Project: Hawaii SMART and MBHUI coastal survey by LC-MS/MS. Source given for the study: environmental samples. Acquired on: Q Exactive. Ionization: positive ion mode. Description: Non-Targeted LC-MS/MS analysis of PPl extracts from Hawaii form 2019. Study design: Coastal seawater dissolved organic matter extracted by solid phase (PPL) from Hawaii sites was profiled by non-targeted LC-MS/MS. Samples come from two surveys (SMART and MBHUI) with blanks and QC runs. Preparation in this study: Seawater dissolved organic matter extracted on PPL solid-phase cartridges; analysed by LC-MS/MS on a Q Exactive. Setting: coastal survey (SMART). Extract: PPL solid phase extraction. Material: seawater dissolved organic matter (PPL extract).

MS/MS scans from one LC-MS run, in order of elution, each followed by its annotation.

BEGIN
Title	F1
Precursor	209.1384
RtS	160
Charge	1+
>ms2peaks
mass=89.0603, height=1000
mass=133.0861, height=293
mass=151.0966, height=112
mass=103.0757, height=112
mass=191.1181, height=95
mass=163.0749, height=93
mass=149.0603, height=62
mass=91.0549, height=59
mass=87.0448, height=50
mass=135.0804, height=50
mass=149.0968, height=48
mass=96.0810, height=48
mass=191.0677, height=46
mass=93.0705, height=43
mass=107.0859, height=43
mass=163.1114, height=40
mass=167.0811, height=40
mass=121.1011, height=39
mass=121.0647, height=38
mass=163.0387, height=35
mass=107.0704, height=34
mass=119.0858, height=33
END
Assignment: Likely formula C9H20O5 ([M+H]+, ion C9H21O5+). Class: Organooxygen compounds.
Fragment ions: 151.0966: C6H15O4+ (loss of C3H6O); 133.0861: C6H13O3+ (loss of C3H8O2); 107.0859: C8H11+; 103.0757: C5H11O2+; 93.0705: C7H9+; 91.0549: C7H7+; 89.0603: C4H9O2+; 87.0448: C4H7O2+

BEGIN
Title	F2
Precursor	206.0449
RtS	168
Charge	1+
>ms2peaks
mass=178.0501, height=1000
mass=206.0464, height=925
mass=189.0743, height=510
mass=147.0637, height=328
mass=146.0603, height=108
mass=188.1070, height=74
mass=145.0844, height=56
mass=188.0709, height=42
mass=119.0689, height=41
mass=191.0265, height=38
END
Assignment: Likely formula C10H7NO4 ([M+H]+, ion C10H8NO4+). Class: Quinolines and derivatives.
Fragment ions: 206.0464: precursor; 178.0501: C9H8NO3+ (loss of CO)
Candidates for C10H7NO4 [M+H]+, with the chance of each: xanthurenic acid, O=C(O)c1cc(O)c2cccc(O)c2n1 38%; 6-hydroxykynurenic acid, O=C(O)c1cc(=O)c2cc(O)ccc2[nH]1 6%; (8-hydroxy-4-oxo-1H-quinolin-2-yl) formate, O=COc1cc(=O)c2cccc(O)c2[nH]1 3%; not listed 53%

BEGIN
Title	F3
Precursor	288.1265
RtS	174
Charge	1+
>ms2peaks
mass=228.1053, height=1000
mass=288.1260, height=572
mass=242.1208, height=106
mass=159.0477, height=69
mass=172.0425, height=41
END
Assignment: Best formula C13H21NO4S as [M+H]+; not identified further.
Fragment ions: 288.1260: precursor; 242.1208: C12H20NO2S+ (loss of CH2O2); 228.1053: C11H18NO2S+ (loss of C2H4O2); 172.0425: C7H10NO2S+; 159.0477: C7H11O2S+

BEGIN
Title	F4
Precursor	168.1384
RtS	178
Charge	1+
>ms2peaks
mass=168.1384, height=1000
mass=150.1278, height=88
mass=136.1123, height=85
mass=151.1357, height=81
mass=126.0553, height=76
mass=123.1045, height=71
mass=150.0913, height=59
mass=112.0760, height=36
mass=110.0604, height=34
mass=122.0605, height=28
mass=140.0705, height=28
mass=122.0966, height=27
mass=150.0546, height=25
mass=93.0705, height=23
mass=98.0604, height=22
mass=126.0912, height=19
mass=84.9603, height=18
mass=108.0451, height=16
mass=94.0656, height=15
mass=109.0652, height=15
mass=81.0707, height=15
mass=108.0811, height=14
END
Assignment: The ion is C10H18NO+.
Fragment ions: 168.1384: precursor; 150.1278: C10H16N+ (loss of H2O); 136.1123: C9H14N+ (loss of CH4O); 126.0912: C7H12NO+ (loss of C3H6); 122.0966: C8H12N+ (loss of C2H6O); 112.0760: C6H10NO+ (loss of C4H8); 110.0604: C6H8NO+ (loss of C4H10); 109.0652: C7H9O+ (loss of C3H9N); 108.0811: C7H10N+ (loss of C3H8O); 98.0604: C5H8NO+ (loss of C5H10); 94.0656: C6H8N+ (loss of C4H10O); 93.0705: C7H9+ (loss of C3H9NO); 81.0707: C6H9+ (loss of C4H9NO)

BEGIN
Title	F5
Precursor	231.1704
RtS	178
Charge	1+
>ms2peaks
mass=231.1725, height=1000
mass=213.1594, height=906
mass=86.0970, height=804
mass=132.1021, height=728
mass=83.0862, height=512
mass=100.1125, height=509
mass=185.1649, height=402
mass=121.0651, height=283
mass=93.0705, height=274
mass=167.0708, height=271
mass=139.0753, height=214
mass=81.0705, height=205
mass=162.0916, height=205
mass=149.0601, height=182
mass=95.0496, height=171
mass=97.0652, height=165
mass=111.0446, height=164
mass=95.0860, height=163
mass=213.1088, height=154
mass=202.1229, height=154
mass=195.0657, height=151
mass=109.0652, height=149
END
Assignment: Likely formula C11H22N2O3 ([M+H]+, ion C11H23N2O3+).
Fragment ions: 231.1725: precursor; 213.1594: C11H21N2O2+ (loss of H2O); 185.1649: C10H21N2O+ (loss of CH2O2); 139.0753: C8H11O2+ (loss of C3H12N2O); 132.1021: C6H14NO2+ (loss of C5H9NO); 121.0651: C8H9O+; 111.0446: C6H7O2+; 109.0652: C7H9O+; 100.1125: C6H14N+; 97.0652: C6H9O+; 95.0860: C7H11+; 95.0496: C6H7O+; 93.0705: C7H9+; 86.0970: C5H12N+; 83.0862: C6H11+; 81.0705: C6H9+

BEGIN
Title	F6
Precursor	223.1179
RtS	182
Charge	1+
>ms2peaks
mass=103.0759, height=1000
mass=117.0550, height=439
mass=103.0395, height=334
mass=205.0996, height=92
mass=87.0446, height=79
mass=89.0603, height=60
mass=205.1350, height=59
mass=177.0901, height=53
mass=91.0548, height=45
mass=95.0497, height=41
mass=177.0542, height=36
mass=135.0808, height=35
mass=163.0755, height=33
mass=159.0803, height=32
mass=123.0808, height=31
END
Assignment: Likely formula C9H18O6 ([M+H]+, ion C9H19O6+).
Fragment ions: 117.0550: C5H9O3+; 103.0759: C5H11O2+; 103.0395: C4H7O3+; 95.0497: C6H7O+; 91.0548: C7H7+; 89.0603: C4H9O2+; 87.0446: C4H7O2+

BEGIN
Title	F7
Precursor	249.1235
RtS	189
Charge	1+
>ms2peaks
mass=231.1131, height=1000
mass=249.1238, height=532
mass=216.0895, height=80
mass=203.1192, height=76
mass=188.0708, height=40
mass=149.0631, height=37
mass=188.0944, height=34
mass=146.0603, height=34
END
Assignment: Likely formula C13H16N2O3 ([M+H]+, ion C13H17N2O3+).
Fragment ions: 249.1238: precursor; 231.1131: C13H15N2O2+ (loss of H2O); 203.1192: C12H15N2O+ (loss of CH2O2); 188.0708: C11H10NO2+ (loss of C2H7NO)
Candidates for C13H16N2O3 [M+H]+, with the chance of each: CC1=C(N2CC2)C(=O)C(CCO)=C(N2CC2)C1=O 7%; Cc1c(CO)c2c(n1C)C(=O)C=C(N(C)C)C2=O 7%; not listed 86%

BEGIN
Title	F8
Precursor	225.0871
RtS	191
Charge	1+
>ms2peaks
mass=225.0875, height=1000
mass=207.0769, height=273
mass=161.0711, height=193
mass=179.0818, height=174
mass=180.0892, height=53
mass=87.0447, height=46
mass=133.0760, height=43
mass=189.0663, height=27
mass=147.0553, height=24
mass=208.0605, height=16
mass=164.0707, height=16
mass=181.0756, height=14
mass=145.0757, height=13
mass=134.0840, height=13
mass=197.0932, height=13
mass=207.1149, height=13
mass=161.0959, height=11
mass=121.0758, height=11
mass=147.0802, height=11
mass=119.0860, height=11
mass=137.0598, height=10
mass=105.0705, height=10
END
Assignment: Likely formula C10H12N2O4 ([M+H]+, ion C10H13N2O4+).
Fragment ions: 225.0875: precursor; 208.0605: C10H10NO4+ (loss of NH3); 207.0769: C10H11N2O3+ (loss of H2O); 197.0932: C9H13N2O3+ (loss of CO); 189.0663: C10H9N2O2+ (loss of 2 H2O); 180.0892: C9H12N2O2+•; 179.0818: C9H11N2O2+ (loss of CH2O2); 164.0707: C9H10NO2+ (loss of CH3NO2); 161.0711: C9H9N2O+ (loss of CH2O2 + H2O); 147.0553: C8H7N2O+ (loss of C2H6O3); 145.0757: C9H9N2+ (loss of CH4O4); 133.0760: C8H9N2+ (loss of C2H4O4); 121.0758: C7H9N2+; 87.0447: C4H7O2+
Candidates for C10H12N2O4 [M+H]+, with the chance of each: 3-[5-(2-carboxyethyl)pyrazin-2-yl]propanoic acid, O=C(O)CCc1cnc(CCC(=O)O)cn1 23%; not listed 77%

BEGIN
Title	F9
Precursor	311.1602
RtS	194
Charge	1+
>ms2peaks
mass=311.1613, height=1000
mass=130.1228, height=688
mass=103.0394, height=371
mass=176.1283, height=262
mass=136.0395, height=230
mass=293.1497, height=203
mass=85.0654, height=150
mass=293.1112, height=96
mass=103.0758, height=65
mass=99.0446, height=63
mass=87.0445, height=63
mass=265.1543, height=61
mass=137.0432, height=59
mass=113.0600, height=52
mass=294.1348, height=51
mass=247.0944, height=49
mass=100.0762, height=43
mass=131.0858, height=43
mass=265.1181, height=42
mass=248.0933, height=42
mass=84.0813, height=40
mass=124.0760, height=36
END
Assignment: The ion is C15H23N2O5+.
Fragment ions: 311.1613: precursor; 294.1348: C15H20NO5+ (loss of NH3); 293.1497: C15H21N2O4+ (loss of H2O); 265.1543: C14H21N2O3+ (loss of CH2O2); 265.1181: C13H17N2O4+ (loss of C2H6O); 176.1283: C8H18NO3+; 136.0395: C7H6NO2+; 131.0858: C10H11+; 130.1228: C7H16NO+; 124.0760: C7H10NO+; 113.0600: C6H9O2+; 103.0758: C5H11O2+; 103.0394: C4H7O3+; 100.0762: C5H10NO+; 99.0446: C5H7O2+; 87.0445: C4H7O2+; 85.0654: C5H9O+; 84.0813: C5H10N+

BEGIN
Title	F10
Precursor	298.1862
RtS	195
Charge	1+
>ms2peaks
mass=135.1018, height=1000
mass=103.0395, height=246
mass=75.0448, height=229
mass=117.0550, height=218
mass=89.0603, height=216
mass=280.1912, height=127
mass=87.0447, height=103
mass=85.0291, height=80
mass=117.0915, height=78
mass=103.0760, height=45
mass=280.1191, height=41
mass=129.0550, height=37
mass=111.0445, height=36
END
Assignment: Likely formula C12H24O7 ([M+NH4]+, ion C12H28NO7+).
Fragment ions: 135.1018: C6H15O3+; 117.0915: C6H13O2+; 117.0550: C5H9O3+; 103.0760: C5H11O2+; 103.0395: C4H7O3+; 89.0603: C4H9O2+; 87.0447: C4H7O2+; 85.0291: C4H5O2+; 75.0448: C3H7O2+

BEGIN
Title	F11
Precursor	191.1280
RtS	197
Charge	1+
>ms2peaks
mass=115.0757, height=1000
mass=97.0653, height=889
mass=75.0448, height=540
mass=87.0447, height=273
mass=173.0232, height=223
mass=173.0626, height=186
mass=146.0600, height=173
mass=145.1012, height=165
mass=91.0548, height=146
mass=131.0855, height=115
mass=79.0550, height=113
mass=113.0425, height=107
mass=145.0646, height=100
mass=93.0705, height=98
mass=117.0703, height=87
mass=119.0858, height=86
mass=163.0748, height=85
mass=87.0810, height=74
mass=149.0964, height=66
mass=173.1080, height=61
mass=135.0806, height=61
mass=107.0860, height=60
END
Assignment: The ion is C9H19O4+.
Fragment ions: 119.0858: C9H11+ (loss of H8O4); 115.0757: C6H11O2+ (loss of C3H8O2); 107.0860: C8H11+ (loss of CH8O4); 97.0653: C6H9O+ (loss of C3H10O3); 93.0705: C7H9+ (loss of C2H10O4); 91.0548: C7H7+; 87.0810: C5H11O+; 87.0447: C4H7O2+; 79.0550: C6H7+; 75.0448: C3H7O2+

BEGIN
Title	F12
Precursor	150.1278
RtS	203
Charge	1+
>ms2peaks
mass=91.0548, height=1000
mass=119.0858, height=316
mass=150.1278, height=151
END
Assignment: The ion is C10H16N+. Class: Benzene and substituted derivatives.
Fragment ions: 150.1278: precursor; 119.0858: C9H11+ (loss of CH5N); 91.0548: C7H7+ (loss of C3H9N)

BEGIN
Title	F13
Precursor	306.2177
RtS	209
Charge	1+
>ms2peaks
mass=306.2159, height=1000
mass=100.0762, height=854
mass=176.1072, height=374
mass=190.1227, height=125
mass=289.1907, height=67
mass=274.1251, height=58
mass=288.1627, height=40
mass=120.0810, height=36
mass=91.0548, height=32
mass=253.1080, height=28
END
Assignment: Unassigned.

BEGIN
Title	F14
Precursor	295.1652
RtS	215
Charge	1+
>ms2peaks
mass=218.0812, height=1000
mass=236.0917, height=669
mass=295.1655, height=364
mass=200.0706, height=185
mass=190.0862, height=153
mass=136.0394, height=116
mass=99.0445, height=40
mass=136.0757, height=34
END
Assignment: The ion is C15H23N2O4+.
Fragment ions: 295.1655: precursor; 236.0917: C12H14NO4+ (loss of C3H9N); 218.0812: C12H12NO3+ (loss of C3H11NO); 200.0706: C12H10NO2+ (loss of C3H13NO2); 190.0862: C11H12NO2+; 136.0394: C7H6NO2+

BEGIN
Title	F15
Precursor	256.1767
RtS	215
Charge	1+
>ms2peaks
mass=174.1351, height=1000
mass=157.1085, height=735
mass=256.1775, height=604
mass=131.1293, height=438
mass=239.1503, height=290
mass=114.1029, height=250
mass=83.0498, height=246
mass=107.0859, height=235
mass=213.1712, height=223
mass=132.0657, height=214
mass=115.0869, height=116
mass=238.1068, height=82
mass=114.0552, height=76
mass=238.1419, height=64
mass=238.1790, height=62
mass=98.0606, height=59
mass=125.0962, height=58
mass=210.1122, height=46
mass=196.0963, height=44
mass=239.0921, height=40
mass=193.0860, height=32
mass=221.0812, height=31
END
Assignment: Likely formula C11H21N5O2 ([M+H]+, ion C11H22N5O2+).
Fragment ions: 256.1775: precursor; 239.1503: C11H19N4O2+ (loss of NH3); 213.1712: C10H21N4O+ (loss of HNCO); 174.1351: C6H16N5O+ (loss of C5H6O); 157.1085: C6H13N4O+ (loss of C5H9NO); 131.1293: C5H15N4+; 125.0962: C8H13O+; 115.0869: C5H11N2O+; 114.1029: C5H12N3+; 114.0552: C5H8NO2+; 107.0859: C8H11+; 98.0606: C5H8NO+; 83.0498: C5H7O+
Candidates for C11H21N5O2 [M+H]+, with the chance of each: CC(C)=CC(=O)NC(=N)NCCCCNC(N)=O (in silico) 19%; not listed 81%

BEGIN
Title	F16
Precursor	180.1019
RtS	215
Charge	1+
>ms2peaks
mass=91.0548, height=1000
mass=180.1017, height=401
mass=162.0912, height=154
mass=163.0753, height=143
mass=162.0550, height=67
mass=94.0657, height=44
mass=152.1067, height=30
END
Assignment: Likely formula C10H13NO2 ([M+H]+, ion C10H14NO2+).
Fragment ions: 180.1017: precursor; 163.0753: C10H11O2+ (loss of NH3); 162.0912: C10H12NO+ (loss of H2O); 94.0657: C6H8N+ (loss of C4H6O2); 91.0548: C7H7+ (loss of C3H7NO2)
Candidates for C10H13NO2 [M+H]+, with the chance of each: 2-(benzylamino)propanoic acid, CC(NCc1ccccc1)C(=O)O 34%; not listed 66%

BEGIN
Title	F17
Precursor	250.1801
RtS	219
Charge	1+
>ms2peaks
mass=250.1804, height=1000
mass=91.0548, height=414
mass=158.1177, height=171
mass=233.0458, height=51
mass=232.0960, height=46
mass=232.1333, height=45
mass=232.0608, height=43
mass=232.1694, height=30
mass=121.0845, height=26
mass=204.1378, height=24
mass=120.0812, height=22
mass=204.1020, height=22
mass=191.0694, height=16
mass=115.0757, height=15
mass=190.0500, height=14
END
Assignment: The ion is C15H24NO2+.
Fragment ions: 250.1804: precursor; 232.1694: C15H22NO+ (loss of H2O); 204.1378: C13H18NO+ (loss of C2H6O); 158.1177: C8H16NO2+ (loss of C7H8); 120.0812: C8H10N+; 91.0548: C7H7+
Candidates for C15H23NO2 [M+H]+, with the chance of each: 8-(benzylamino)octanoic acid, O=C(O)CCCCCCCNCc1ccccc1 27%; 6-(1-phenylpropan-2-ylamino)hexanoic acid, CC(Cc1ccccc1)NCCCCCC(=O)O 10%; not listed 63%

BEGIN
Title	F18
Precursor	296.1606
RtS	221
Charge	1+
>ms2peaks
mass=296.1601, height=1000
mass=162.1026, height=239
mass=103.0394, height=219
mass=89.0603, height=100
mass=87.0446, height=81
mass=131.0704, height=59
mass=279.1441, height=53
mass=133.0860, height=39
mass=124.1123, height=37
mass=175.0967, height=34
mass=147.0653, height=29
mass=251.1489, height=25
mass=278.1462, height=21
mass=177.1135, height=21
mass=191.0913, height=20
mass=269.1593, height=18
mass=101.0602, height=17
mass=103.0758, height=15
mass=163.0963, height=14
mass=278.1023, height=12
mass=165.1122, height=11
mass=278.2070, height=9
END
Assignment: Formula C14H21N3O4 ([M+H]+), rings plus double bonds: 6. No structure assigned.
Fragment ions: 296.1601: precursor; 175.0967: C8H15O4+; 165.1122: C7H17O4+; 163.0963: C7H15O4+; 162.1026: C9H12N3+; 147.0653: C6H11O4+; 131.0704: C6H11O3+; 124.1123: C8H14N+; 103.0758: C5H11O2+; 103.0394: C4H7O3+; 101.0602: C5H9O2+; 87.0446: C4H7O2+

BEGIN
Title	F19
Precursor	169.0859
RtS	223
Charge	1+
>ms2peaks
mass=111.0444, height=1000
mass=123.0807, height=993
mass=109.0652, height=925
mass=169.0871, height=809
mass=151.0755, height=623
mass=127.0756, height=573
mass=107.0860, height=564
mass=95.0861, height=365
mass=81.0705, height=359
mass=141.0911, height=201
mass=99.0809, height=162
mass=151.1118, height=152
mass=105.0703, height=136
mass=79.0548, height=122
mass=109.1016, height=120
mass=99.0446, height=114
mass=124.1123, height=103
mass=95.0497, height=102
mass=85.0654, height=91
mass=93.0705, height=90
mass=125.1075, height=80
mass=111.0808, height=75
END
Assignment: The ion is C9H13O3+.
Fragment ions: 169.0871: precursor; 151.0755: C9H11O2+ (loss of H2O); 141.0911: C8H13O2+ (loss of CO); 127.0756: C7H11O2+ (loss of C2H2O); 123.0807: C8H11O+ (loss of CH2O2); 111.0808: C7H11O+ (loss of C2H2O2); 111.0444: C6H7O2+ (loss of C3H6O); 109.0652: C7H9O+ (loss of C2H4O2); 107.0860: C8H11+ (loss of CH2O3); 105.0703: C8H9+ (loss of CH2O2 + H2O); 99.0809: C6H11O+ (loss of C3H2O2); 99.0446: C5H7O2+ (loss of C4H6O); 95.0861: C7H11+ (loss of C2H2O3); 95.0497: C6H7O+ (loss of C3H6O2); 93.0705: C7H9+ (loss of C2H4O3); 85.0654: C5H9O+ (loss of C4H4O2); 81.0705: C6H9+ (loss of C3H4O3); 79.0548: C6H7+ (loss of C3H6O3)
Candidates for C9H12O3 [M+H]+, with the chance of each: 3-methyl-2-(3-oxobutyl)-2H-furan-5-one, CC(=O)CCC1OC(=O)C=C1C 18%; Epoxyoxophorone, CC1(C)CC(=O)C2OC2(C)C1=O 4%; 2-(3-oxobutyl)cyclopentane-1,3-dione, CC(=O)CCC1C(=O)CCC1=O 3%; CC(=O)CCC1=C(C)COC1=O (in silico) 3%; not listed 72%

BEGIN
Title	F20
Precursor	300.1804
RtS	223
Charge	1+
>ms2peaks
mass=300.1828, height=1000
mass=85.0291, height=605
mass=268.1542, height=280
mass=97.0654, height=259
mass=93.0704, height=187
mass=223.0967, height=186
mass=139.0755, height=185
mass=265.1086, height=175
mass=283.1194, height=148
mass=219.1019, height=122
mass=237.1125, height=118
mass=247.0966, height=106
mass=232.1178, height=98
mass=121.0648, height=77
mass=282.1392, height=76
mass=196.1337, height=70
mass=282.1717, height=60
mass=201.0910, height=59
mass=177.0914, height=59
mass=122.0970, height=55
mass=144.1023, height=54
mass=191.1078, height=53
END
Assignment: CAR 8:2;O, C15H25NO5, [M+H]+; acylcarnitine by its class-specific fragments.
Fragment ions: 300.1828: precursor; 268.1542: C14H22NO4+ (loss of CH4O); 237.1125: C13H17O4+ (loss of C2H9NO); 232.1178: C10H18NO5+ (loss of C5H8); 223.0967: C12H15O4+ (loss of C3H11NO); 219.1019: C13H15O3+ (loss of C2H11NO2); 201.0910: C13H13O2+ (loss of C2H13NO3); 196.1337: C11H18NO2+; 191.1078: C12H15O2+; 144.1023: C7H14NO2+; 139.0755: C8H11O2+; 122.0970: C8H12N+; 121.0648: C8H9O+; 97.0654: C6H9O+; 93.0704: C7H9+; 85.0291: C4H5O2+

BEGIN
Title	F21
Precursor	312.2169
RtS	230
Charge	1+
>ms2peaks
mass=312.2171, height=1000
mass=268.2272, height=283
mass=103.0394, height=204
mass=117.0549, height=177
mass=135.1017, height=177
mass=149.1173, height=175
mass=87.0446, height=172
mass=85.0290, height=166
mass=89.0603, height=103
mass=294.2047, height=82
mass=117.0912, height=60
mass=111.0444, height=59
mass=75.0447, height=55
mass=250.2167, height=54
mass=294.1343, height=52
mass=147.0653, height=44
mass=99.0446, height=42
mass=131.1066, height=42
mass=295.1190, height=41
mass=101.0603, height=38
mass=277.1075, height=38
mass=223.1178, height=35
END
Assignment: Tentative composition C17H30NO4+.
Fragment ions: 312.2171: precursor; 268.2272: C16H30NO2+ (loss of CO2); 250.2167: C16H28NO+ (loss of CH2O3); 149.1173: C7H17O3+; 147.0653: C6H11O4+; 135.1017: C6H15O3+; 131.1066: C7H15O2+; 117.0912: C6H13O2+; 117.0549: C5H9O3+; 111.0444: C6H7O2+; 103.0394: C4H7O3+; 101.0603: C5H9O2+; 99.0446: C5H7O2+; 87.0446: C4H7O2+; 85.0290: C4H5O2+; 75.0447: C3H7O2+

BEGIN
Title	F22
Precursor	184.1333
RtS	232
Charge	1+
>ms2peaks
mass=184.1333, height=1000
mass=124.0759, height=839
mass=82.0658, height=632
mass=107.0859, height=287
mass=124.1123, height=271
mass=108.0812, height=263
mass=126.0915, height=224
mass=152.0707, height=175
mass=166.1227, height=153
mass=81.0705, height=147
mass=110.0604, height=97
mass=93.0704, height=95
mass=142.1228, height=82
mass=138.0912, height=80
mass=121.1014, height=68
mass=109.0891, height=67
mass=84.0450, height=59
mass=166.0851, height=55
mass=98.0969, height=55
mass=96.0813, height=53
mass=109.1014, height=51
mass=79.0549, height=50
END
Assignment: The ion is C10H18NO2+.
Fragment ions: 184.1333: precursor; 166.1227: C10H16NO+ (loss of H2O); 142.1228: C8H16NO+ (loss of C2H2O); 138.0912: C8H12NO+ (loss of C2H6O); 126.0915: C7H12NO+ (loss of C3H6O); 124.1123: C8H14N+ (loss of C2H4O2); 124.0759: C7H10NO+ (loss of C3H8O); 121.1014: C9H13+ (loss of CH5NO2); 110.0604: C6H8NO+ (loss of C4H10O); 109.1014: C8H13+ (loss of C2H5NO2); 108.0812: C7H10N+ (loss of C3H8O2); 107.0859: C8H11+ (loss of C2H7NO2); 98.0969: C6H12N+ (loss of C4H6O2); 96.0813: C6H10N+ (loss of C4H8O2); 93.0704: C7H9+ (loss of C3H9NO2); 84.0450: C4H6NO+; 82.0658: C5H8N+; 81.0705: C6H9+; 79.0549: C6H7+

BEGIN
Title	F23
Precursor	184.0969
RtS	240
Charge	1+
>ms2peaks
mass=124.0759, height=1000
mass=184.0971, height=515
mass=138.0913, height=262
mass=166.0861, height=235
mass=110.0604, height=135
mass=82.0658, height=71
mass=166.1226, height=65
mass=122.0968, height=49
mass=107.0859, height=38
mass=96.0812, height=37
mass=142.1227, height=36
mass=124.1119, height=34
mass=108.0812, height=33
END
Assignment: The ion is C9H14NO3+.
Fragment ions: 184.0971: precursor; 166.0861: C9H12NO2+ (loss of H2O); 138.0913: C8H12NO+ (loss of CH2O2); 124.0759: C7H10NO+ (loss of C2H4O2); 122.0968: C8H12N+ (loss of CH2O3); 110.0604: C6H8NO+ (loss of C3H6O2); 82.0658: C5H8N+

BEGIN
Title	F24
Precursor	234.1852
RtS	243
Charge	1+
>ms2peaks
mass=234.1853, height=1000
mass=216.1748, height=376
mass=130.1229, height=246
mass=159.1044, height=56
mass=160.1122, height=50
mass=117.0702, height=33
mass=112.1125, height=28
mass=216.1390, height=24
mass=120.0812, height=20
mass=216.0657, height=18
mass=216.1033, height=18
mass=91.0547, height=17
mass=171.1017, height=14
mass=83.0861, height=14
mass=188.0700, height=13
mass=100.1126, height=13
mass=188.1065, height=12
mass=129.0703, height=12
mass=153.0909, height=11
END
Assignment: Likely formula C15H23NO ([M+H]+, ion C15H24NO+).
Fragment ions: 234.1853: precursor; 216.1748: C15H22N+ (loss of H2O); 160.1122: C11H14N+ (loss of C4H10O); 159.1044: C11H13N+•; 130.1229: C7H16NO+; 120.0812: C8H10N+; 117.0702: C9H9+; 112.1125: C7H14N+; 91.0547: C7H7+

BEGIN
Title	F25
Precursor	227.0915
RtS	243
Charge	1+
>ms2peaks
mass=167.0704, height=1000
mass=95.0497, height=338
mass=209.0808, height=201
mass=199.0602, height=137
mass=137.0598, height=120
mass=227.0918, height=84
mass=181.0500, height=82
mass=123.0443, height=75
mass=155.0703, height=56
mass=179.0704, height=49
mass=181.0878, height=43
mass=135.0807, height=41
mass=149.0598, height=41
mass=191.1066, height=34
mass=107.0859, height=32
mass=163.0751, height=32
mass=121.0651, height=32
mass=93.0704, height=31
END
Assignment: Likely formula C11H14O5 ([M+H]+, ion C11H15O5+).
Fragment ions: 227.0918: precursor; 209.0808: C11H13O4+ (loss of H2O); 199.0602: C9H11O5+ (loss of C2H4); 181.0500: C9H9O4+ (loss of C2H6O); 179.0704: C10H11O3+ (loss of CH4O2); 167.0704: C9H11O3+ (loss of C2H4O2); 155.0703: C8H11O3+ (loss of C3H4O2); 149.0598: C9H9O2+ (loss of C2H6O3); 137.0598: C8H9O2+ (loss of C3H6O3); 135.0807: C9H11O+ (loss of C2H4O4); 123.0443: C7H7O2+; 95.0497: C6H7O+
